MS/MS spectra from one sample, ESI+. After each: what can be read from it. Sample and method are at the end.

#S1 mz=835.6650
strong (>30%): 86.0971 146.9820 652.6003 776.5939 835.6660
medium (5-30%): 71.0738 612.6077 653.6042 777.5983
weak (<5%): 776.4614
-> Lipid SM 42:2;O2 (C47H93N2O6P, [M+Na]+); chains and positions are not fixed. Retention time: 11.0 min.
Peak assignments: 835.6660 C47H93N2NaO6P+ (precursor); 776.5939 C44H84NNaO6P+ (loss of C3H9N); 146.9820 C2H5NaO4P+; 86.0971 C5H12N+

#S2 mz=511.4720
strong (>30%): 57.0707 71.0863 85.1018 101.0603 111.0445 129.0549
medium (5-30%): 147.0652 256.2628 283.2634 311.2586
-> The ion is C32H63O4+. Retention time: 11.0 min.
Peak assignments: 311.2586 C19H35O3+; 283.2634 C18H35O2+; 147.0652 C6H11O4+; 129.0549 C6H9O3+; 111.0445 C6H7O2+; 101.0603 C5H9O2+; 85.1018 C6H13+; 71.0863 C5H11+; 57.0707 C4H9+

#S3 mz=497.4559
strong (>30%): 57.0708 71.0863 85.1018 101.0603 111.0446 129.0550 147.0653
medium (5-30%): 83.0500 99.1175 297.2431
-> The ion is C31H61O4+. Likely class: Fatty Acyls. Retention time: 10.9 min.
Peak assignments: 297.2431 C18H33O3+; 147.0653 C6H11O4+; 129.0550 C6H9O3+; 111.0446 C6H7O2+; 101.0603 C5H9O2+; 99.1175 C7H15+; 85.1018 C6H13+; 83.0500 C5H7O+; 71.0863 C5H11+; 57.0708 C4H9+

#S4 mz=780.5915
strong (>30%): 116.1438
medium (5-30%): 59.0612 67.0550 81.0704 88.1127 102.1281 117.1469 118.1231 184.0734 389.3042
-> The ion is C45H83NO7P+. Retention time: 10.8 min.
Peak assignments: 389.3042 C25H41O3+; 184.0734 C5H15NO4P+; 118.1231 C6H16NO+; 116.1438 C7H18N+; 102.1281 C6H16N+; 88.1127 C5H14N+; 81.0704 C6H9+; 67.0550 C5H7+

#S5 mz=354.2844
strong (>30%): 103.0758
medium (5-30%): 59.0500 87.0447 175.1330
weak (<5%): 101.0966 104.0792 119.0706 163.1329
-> C17H40NO6+; most likely C17H36O6 as [M+NH4]+. No structure assigned. Retention time: 10.9 min.
Peak assignments: 175.1330 C9H19O3+; 103.0758 C5H11O2+; 87.0447 C4H7O2+; 59.0500 C3H7O+
Ranked candidates for C17H36O6 [M+NH4]+: CCCCOCCOCCOCOCCOCCOCCCC, p=42%; something else, p=58%

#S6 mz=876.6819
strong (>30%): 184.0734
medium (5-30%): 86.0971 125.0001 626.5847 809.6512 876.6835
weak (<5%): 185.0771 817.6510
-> Lipid PC O-44:6 (C52H94NO7P, [M+H]+); chains and positions are not fixed. Retention time: 10.9 min.
Peak assignments: 876.6835 C52H95NO7P+ (precursor); 184.0734 C5H15NO4P+; 125.0001 C2H6O4P+; 86.0971 C5H12N+

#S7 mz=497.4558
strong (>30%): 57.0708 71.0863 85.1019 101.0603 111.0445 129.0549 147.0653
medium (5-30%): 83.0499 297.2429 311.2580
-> The ion is C31H61O4+. Retention time: 11.0 min.
Peak assignments: 311.2580 C19H35O3+; 297.2429 C18H33O3+; 147.0653 C6H11O4+; 129.0549 C6H9O3+; 111.0445 C6H7O2+; 101.0603 C5H9O2+; 85.1019 C6H13+; 83.0499 C5H7O+; 71.0863 C5H11+; 57.0708 C4H9+

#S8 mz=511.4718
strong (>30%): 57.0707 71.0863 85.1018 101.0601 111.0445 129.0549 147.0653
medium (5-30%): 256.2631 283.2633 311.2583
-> The ion is C32H63O4+. Retention time: 10.8 min.
Peak assignments: 311.2583 C19H35O3+; 283.2633 C18H35O2+; 147.0653 C6H11O4+; 129.0549 C6H9O3+; 111.0445 C6H7O2+; 101.0601 C5H9O2+; 85.1018 C6H13+; 71.0863 C5H11+; 57.0707 C4H9+

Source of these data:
Sample origin: Homo sapiens
Sample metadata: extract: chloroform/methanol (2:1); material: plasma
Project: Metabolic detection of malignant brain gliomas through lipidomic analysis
